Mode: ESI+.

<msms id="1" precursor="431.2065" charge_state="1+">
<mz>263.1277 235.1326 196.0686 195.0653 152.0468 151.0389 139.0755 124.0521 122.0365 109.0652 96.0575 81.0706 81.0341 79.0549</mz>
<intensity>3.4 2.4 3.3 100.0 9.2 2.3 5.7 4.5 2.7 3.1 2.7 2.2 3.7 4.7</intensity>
<assignment>"" "" "" "C10H11O4+" "" "" "C8H11O2+" "" "" "" "" "" "" "C6H7+"</assignment>
</msms>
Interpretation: Tentative composition C24H31O7+. Confidence 0.75. CE 27.5.

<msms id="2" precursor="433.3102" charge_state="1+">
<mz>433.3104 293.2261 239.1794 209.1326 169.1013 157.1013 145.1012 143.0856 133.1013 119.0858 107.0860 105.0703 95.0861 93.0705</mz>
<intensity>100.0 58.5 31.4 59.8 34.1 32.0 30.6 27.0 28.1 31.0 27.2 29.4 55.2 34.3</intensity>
<assignment>"precursor" "C22H29+" "C18H23+" "C16H17+" "C13H13+" "C12H13+" "C11H13+" "C11H11+" "C10H13+" "C9H11+" "C8H11+" "C8H9+" "C7H11+" "C7H9+"</assignment>
</msms>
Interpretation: The ion is C30H41O2+. Confidence 0.97. CE 27.5.

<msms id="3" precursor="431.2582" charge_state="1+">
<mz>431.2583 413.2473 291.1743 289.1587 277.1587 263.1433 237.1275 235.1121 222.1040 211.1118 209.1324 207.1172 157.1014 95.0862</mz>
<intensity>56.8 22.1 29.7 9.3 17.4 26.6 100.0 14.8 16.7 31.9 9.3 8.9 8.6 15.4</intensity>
<assignment>"precursor" "C29H33O2+ loss of H2O" "C21H23O+" "C21H21O+" "C20H21O+" "C19H19O+" "C17H17O+" "C17H15O+" "C16H14O+•" "C15H15O+" "C16H17+" "C16H15+" "C12H13+" "C7H11+"</assignment>
</msms>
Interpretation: Tentative composition C29H35O3+. Confidence 0.89. CE 27.5.

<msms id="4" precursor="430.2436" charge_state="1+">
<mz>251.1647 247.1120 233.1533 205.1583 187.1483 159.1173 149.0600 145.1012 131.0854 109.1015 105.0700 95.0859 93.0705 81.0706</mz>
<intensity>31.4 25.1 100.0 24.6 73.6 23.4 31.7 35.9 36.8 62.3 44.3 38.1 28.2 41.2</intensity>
<assignment>"C15H23O3+" "" "C15H21O2+" "C14H21O+" "C14H19+" "C12H15+" "C9H9O2+" "C11H13+" "C10H11+" "C8H13+" "C8H9+" "C7H11+" "C7H9+" "C6H9+"</assignment>
</msms>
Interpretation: C21H36NO8+; most likely C21H32O8 as [M+NH4]+. No structure assigned. Confidence 0.99. CE 27.5.

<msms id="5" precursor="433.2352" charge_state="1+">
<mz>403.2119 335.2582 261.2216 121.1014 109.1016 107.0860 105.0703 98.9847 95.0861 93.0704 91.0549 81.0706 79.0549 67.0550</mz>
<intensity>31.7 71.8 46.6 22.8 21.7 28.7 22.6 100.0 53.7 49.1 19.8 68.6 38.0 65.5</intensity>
<assignment>"" "C21H35O3+ loss of H3PO4" "C18H29O+" "C9H13+" "C8H13+" "C8H11+" "C8H9+" "H4O4P+" "C7H11+" "C7H9+" "C7H7+" "C6H9+" "C6H7+" "C5H7+"</assignment>
</msms>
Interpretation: C21H38O7P+; most likely C21H37O7P as [M+H]+. No structure assigned. Class: Glycerophospholipids. Confidence 0.92. CE 27.5.

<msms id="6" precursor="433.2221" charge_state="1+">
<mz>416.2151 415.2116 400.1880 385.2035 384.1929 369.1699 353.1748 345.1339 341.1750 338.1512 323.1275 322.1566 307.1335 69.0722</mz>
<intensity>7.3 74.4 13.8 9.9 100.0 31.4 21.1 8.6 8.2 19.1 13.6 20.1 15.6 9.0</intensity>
<assignment>"" "C24H31O6+ loss of H2O" "C23H28O6+•" "" "C23H28O5+•" "C22H25O5+ loss of C2H8O2" "C22H25O4+ loss of C2H8O3" "C19H21O6+ loss of C5H12O" "C21H25O4+ loss of C3H8O3" "C21H22O4+•" "" "C21H22O3+•" "" ""</assignment>
</msms>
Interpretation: C24H33O7+; most likely C24H32O7 as [M+H]+. No structure assigned. Confidence 0.94. CE 27.5.
Possible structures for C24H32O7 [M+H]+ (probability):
- Schizandrin, COc1cc2c(c(OC)c1OC)-c1c(cc(OC)c(OC)c1OC)CC(C)(O)C(C)C2 (0.42)
- something else (0.58)

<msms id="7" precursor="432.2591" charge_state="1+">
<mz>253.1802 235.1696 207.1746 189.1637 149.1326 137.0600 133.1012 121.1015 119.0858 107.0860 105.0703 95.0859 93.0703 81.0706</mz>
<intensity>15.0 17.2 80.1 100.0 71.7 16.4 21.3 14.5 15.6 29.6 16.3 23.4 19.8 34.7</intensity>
<assignment>"C15H25O3+" "C15H23O2+" "C14H23O+" "C14H21+" "C11H17+" "C8H9O2+" "C10H13+" "C9H13+" "C9H11+" "C8H11+" "C8H9+" "C7H11+" "C7H9+" "C6H9+"</assignment>
</msms>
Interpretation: C21H38NO8+; most likely C21H34O8 as [M+NH4]+. No structure assigned. Class: Prenol lipids. Confidence 0.93. CE 27.5.

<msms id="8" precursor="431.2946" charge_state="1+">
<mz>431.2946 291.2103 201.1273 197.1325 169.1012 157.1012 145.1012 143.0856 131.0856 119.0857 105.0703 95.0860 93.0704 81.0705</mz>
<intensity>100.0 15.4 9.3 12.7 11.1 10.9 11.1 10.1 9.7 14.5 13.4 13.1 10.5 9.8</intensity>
<assignment>"precursor" "C22H27+" "C14H17O+" "C15H17+" "C13H13+" "C12H13+" "C11H13+" "C11H11+" "C10H11+" "C9H11+" "C8H9+" "C7H11+" "C7H9+" "C6H9+"</assignment>
</msms>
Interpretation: Tentative composition C30H39O2+. Confidence 0.63. CE 27.5.

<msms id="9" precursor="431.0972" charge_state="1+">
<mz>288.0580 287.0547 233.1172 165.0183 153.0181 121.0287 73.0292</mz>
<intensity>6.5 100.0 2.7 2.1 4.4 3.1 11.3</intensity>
<assignment>"" "C15H11O6+" "" "" "C7H5O4+" "" "C3H5O2+"</assignment>
</msms>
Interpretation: The ion is C21H19O10+. Class: Flavonoids. Confidence 1.00. CE 27.5.

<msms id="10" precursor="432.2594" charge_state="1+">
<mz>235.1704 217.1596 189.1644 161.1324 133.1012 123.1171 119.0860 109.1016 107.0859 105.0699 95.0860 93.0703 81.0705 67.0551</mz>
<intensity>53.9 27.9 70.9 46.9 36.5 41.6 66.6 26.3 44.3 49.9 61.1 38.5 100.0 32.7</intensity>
<assignment>"C15H23O2+" "C15H21O+" "C14H21+" "C12H17+" "C10H13+" "C9H15+" "C9H11+" "C8H13+" "C8H11+" "C8H9+" "C7H11+" "C7H9+" "C6H9+" "C5H7+"</assignment>
</msms>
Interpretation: C21H38NO8+; most likely C21H34O8 as [M+NH4]+. No structure assigned. Class: Prenol lipids. Confidence 0.98. CE 27.5.

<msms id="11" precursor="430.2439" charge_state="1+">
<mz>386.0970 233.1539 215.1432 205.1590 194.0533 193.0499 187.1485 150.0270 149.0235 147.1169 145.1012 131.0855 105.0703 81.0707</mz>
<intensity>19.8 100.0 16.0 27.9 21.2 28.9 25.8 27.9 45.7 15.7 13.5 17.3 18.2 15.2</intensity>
<assignment>"" "C15H21O2+" "C15H19O+" "C14H21O+" "" "C10H9O4+" "C14H19+" "" "C8H5O3+" "C11H15+" "C11H13+" "C10H11+" "C8H9+" "C6H9+"</assignment>
</msms>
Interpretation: C21H36NO8+; most likely C21H32O8 as [M+NH4]+. No structure assigned. Confidence 0.99. CE 27.5.

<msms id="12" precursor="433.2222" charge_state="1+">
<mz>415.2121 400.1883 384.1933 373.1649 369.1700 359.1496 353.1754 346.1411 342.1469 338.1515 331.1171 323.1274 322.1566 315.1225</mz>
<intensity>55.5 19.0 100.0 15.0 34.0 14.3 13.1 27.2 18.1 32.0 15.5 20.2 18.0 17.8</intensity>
<assignment>"C24H31O6+ loss of H2O" "C23H28O6+•" "C23H28O5+•" "C21H25O6+ loss of C3H8O" "C22H25O5+ loss of C2H8O2" "C20H23O6+ loss of C4H10O" "C22H25O4+ loss of C2H8O3" "C19H22O6+•" "C20H22O5+•" "C21H22O4+•" "" "" "C21H22O3+•" "C18H19O5+"</assignment>
</msms>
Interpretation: C24H33O7+; most likely C24H32O7 as [M+H]+. No structure assigned. Class: Tannins. Confidence 0.99. CE 27.5.
Possible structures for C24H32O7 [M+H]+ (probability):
- Schizandrin, COc1cc2c(c(OC)c1OC)-c1c(cc(OC)c(OC)c1OC)CC(C)(O)C(C)C2 (0.44)
- something else (0.56)

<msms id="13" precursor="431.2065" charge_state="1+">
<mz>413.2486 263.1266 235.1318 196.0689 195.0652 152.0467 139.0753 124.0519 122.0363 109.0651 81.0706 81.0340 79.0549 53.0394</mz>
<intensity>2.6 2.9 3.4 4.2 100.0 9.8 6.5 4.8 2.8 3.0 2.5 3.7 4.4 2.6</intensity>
<assignment>"" "" "" "" "C10H11O4+" "" "C8H11O2+" "" "" "" "" "" "C6H7+" ""</assignment>
</msms>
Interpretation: Tentative composition C24H31O7+. Confidence 0.75. CE 27.5.

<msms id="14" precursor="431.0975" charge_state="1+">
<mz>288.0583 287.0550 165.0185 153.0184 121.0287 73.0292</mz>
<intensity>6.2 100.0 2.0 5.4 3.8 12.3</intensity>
<assignment>"" "C15H11O6+" "" "C7H5O4+" "" "C3H5O2+"</assignment>
</msms>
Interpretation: The ion is C21H19O10+. Confidence 1.00. CE 27.5.

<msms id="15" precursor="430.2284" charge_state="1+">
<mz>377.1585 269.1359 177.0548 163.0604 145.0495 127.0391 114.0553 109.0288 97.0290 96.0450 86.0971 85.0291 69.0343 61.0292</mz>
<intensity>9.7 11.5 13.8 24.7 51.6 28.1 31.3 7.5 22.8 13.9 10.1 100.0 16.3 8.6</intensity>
<assignment>"" "" "C10H9O3+" "C6H11O5+" "C6H9O4+" "C6H7O3+" "" "C6H5O2+" "C5H5O2+" "" "" "C4H5O2+" "C4H5O+" "C2H5O2+"</assignment>
</msms>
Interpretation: The ion is C17H36NO11+. Class: Fatty Acyls. Confidence 1.00. CE 27.5.

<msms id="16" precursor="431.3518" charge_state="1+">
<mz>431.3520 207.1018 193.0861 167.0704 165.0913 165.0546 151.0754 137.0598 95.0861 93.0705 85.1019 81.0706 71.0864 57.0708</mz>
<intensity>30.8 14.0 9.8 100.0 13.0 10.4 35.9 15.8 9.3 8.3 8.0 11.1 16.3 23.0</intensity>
<assignment>"precursor" "C12H15O3+" "C11H13O3+" "C9H11O3+" "C10H13O2+" "C9H9O3+" "C9H11O2+" "C8H9O2+" "C7H11+" "C7H9+" "C6H13+" "C6H9+" "C5H11+" "C4H9+"</assignment>
</msms>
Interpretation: The ion is C28H47O3+. Confidence 0.99. CE 27.5.

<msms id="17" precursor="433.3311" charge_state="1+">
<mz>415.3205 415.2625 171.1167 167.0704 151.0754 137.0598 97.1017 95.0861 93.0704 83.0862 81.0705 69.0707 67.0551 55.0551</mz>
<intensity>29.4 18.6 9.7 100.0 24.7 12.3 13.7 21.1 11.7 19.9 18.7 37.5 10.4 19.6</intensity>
<assignment>"C27H43O3+ loss of H2O" "" "C13H15+" "C9H11O3+" "C9H11O2+" "C8H9O2+" "C7H13+" "C7H11+" "C7H9+" "C6H11+" "C6H9+" "C5H9+" "C5H7+" "C4H7+"</assignment>
</msms>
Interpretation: The ion is C27H45O4+. Confidence 0.98. CE 27.5.

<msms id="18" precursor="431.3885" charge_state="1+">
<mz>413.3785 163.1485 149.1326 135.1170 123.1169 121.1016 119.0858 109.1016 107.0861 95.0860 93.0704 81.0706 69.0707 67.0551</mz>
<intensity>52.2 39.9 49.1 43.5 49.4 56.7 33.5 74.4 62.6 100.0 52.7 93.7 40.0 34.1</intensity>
<assignment>"C29H49O+ loss of H2O" "C12H19+" "C11H17+" "C10H15+" "C9H15+" "C9H13+" "C9H11+" "C8H13+" "C8H11+" "C7H11+" "C7H9+" "C6H9+" "C5H9+" "C5H7+"</assignment>
</msms>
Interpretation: C29H51O2+; most likely C29H50O2 as [M+H]+. No structure assigned. Confidence 0.94. CE 27.5.

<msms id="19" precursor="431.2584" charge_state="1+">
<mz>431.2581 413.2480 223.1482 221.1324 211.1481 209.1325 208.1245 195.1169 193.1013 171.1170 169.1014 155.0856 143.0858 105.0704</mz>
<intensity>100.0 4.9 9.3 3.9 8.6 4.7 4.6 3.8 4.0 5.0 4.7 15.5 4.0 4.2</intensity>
<assignment>"precursor" "C29H33O2+ loss of H2O" "C17H19+" "C17H17+" "C16H19+" "C16H17+" "C16H16+•" "C15H15+" "C15H13+" "C13H15+" "C13H13+" "C12H11+" "C11H11+" "C8H9+"</assignment>
</msms>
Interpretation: Tentative composition C29H35O3+. Confidence 0.81. CE 27.5.

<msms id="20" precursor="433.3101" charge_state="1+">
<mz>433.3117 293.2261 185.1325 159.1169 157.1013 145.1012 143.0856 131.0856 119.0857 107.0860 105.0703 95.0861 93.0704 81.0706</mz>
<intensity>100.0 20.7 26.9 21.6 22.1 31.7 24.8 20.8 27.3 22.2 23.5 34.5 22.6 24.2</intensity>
<assignment>"precursor" "C22H29+" "C14H17+" "C12H15+" "C12H13+" "C11H13+" "C11H11+" "C10H11+" "C9H11+" "C8H11+" "C8H9+" "C7H11+" "C7H9+" "C6H9+"</assignment>
</msms>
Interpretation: The ion is C30H41O2+. Confidence 0.99. CE 27.5.

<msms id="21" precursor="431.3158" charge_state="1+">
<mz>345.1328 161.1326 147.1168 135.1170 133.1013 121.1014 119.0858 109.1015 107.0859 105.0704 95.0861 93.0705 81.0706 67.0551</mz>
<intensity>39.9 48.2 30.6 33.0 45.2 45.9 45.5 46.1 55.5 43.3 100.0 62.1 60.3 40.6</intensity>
<assignment>"" "C12H17+" "C11H15+" "C10H15+" "C10H13+" "C9H13+" "C9H11+" "C8H13+" "C8H11+" "C8H9+" "C7H11+" "C7H9+" "C6H9+" "C5H7+"</assignment>
</msms>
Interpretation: The ion is C27H43O4+. Confidence 1.00. CE 27.5.

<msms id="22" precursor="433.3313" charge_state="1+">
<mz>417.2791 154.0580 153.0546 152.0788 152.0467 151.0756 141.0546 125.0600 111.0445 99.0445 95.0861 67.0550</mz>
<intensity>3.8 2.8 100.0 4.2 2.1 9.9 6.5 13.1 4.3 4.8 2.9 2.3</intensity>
<assignment>"" "" "C8H9O3+" "" "" "C9H11O2+" "C7H9O3+" "C7H9O2+" "C6H7O2+" "C5H7O2+" "" ""</assignment>
</msms>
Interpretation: The ion is C27H45O4+. Confidence 0.97. CE 27.5.

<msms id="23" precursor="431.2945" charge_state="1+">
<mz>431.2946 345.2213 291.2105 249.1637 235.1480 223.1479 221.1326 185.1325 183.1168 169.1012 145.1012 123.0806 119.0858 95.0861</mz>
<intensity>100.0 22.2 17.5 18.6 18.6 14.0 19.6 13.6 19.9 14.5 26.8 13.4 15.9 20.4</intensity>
<assignment>"precursor" "C25H29O+ loss of C5H10O" "C22H27+" "C19H21+" "C18H19+" "C17H19+" "C17H17+" "C14H17+" "C14H15+" "C13H13+" "C11H13+" "C8H11O+" "C9H11+" "C7H11+"</assignment>
</msms>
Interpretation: Tentative composition C30H39O2+. Confidence 0.79. CE 27.5.

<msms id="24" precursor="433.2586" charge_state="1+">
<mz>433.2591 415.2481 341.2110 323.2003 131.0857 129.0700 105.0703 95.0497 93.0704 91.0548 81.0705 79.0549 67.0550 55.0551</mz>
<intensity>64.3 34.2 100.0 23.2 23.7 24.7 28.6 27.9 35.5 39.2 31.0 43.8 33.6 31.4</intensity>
<assignment>"precursor" "C25H35O5+ loss of H2O" "C22H29O3+ loss of C3H8O3" "C22H27O2+" "C10H11+" "C10H9+" "C8H9+" "C6H7O+" "C7H9+" "C7H7+" "C6H9+" "C6H7+" "C5H7+" "C4H7+"</assignment>
</msms>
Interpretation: The ion is C25H37O6+. Confidence 1.00. CE 27.5.

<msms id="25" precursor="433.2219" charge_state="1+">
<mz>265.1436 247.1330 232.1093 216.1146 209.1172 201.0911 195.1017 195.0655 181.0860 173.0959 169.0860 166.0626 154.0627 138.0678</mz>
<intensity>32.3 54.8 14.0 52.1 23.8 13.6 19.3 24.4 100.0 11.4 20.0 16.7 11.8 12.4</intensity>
<assignment>"C15H21O4+ from *C1OC(c2cc(OC)c(OC)c(OC)c2)C(C)C1C" "C15H19O3+" "C14H16O3+•" "C14H16O2+•" "C12H17O3+" "C13H13O2+" "C11H15O3+" "C10H11O4+" "C10H13O3+" "C12H13O+" "C9H13O3+ from *c1cc(OC)c(OC)c(OC)c1" "C9H10O3+•" "C8H10O3+•" "C8H10O2+•"</assignment>
</msms>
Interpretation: Putatively 3,4-dimethyl-2,5-bis(3,4,5-trimethoxyphenyl)oxolane (C24H32O7, [M+H]+): COc1cc(C2OC(c3cc(OC)c(OC)c(OC)c3)C(C)C2C)cc(OC)c1OC. Belongs to Lignans, neolignans and related compounds / Furanoid lignans. CE 27.5.

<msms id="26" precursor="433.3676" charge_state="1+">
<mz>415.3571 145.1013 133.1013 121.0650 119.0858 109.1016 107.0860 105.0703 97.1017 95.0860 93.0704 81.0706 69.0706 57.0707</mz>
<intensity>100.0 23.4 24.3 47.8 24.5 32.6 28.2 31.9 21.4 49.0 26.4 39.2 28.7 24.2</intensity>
<assignment>"C28H47O2+ loss of H2O" "C11H13+" "C10H13+" "C8H9O+" "C9H11+" "C8H13+" "C8H11+" "C8H9+" "C7H13+" "C7H11+" "C7H9+" "C6H9+" "C5H9+" "C4H9+"</assignment>
</msms>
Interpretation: The ion is C28H49O3+. Confidence 0.99. CE 27.5.

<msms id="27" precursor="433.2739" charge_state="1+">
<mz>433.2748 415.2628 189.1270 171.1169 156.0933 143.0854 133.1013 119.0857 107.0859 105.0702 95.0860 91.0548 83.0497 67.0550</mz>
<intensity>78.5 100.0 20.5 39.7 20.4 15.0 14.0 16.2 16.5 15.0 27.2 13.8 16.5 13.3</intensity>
<assignment>"precursor" "C29H35O2+ loss of H2O" "C13H17O+" "C13H15+" "C12H12+•" "C11H11+" "C10H13+" "C9H11+" "C8H11+" "C8H9+" "C7H11+" "C7H7+" "C5H7O+" "C5H7+"</assignment>
</msms>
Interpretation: Tentative composition C29H37O3+. Confidence 0.79. CE 27.5.

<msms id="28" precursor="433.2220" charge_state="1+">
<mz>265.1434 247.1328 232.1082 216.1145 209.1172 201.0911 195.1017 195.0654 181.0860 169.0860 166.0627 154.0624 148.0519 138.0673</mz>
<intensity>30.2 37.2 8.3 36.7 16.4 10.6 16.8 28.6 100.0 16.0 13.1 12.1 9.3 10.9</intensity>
<assignment>"C15H21O4+ from *C1OC(c2cc(OC)c(OC)c(OC)c2)C(C)C1C" "C15H19O3+" "" "C14H16O2+•" "C12H17O3+" "C13H13O2+" "C11H15O3+" "C10H11O4+" "C10H13O3+" "C9H13O3+ from *c1cc(OC)c(OC)c(OC)c1" "C9H10O3+•" "C8H10O3+•" "" "C8H10O2+•"</assignment>
</msms>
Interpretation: [M+H]+, C24H32O7, COc1cc(C2OC(c3cc(OC)c(OC)c(OC)c3)C(C)C2C)cc(OC)c1OC, 3,4-dimethyl-2,5-bis(3,4,5-trimethoxyphenyl)oxolane [level 2]. CE 27.5.

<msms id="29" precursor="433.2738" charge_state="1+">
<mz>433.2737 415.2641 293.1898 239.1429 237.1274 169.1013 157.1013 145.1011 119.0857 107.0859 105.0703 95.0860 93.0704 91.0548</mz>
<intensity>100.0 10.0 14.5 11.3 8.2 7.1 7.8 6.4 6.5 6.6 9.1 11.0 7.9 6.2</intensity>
<assignment>"precursor" "C29H35O2+ loss of H2O" "C21H25O+" "C17H19O+" "C17H17O+" "C13H13+" "C12H13+" "C11H13+" "C9H11+" "C8H11+" "C8H9+" "C7H11+" "C7H9+" "C7H7+"</assignment>
</msms>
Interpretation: The ion is C29H37O3+. Confidence 0.95. CE 27.5.

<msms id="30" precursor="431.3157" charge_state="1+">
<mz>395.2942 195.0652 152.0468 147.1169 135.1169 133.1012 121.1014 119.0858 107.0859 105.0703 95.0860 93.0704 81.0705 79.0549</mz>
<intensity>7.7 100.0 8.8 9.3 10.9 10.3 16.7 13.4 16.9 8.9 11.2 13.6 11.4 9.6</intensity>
<assignment>"C27H39O2+ loss of 2 H2O" "C10H11O4+" "" "C11H15+" "C10H15+" "C10H13+" "C9H13+" "C9H11+" "C8H11+" "C8H9+" "C7H11+" "C7H9+" "C6H9+" "C6H7+"</assignment>
</msms>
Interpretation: The ion is C27H43O4+. Confidence 0.93. CE 27.5.

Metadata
Organism listed for the study: Schisandra chinensis
Instrument: Q Exactive
Dataset: Reference metabolome of Schisandra chinensis, several tissues, redundant spectra removed
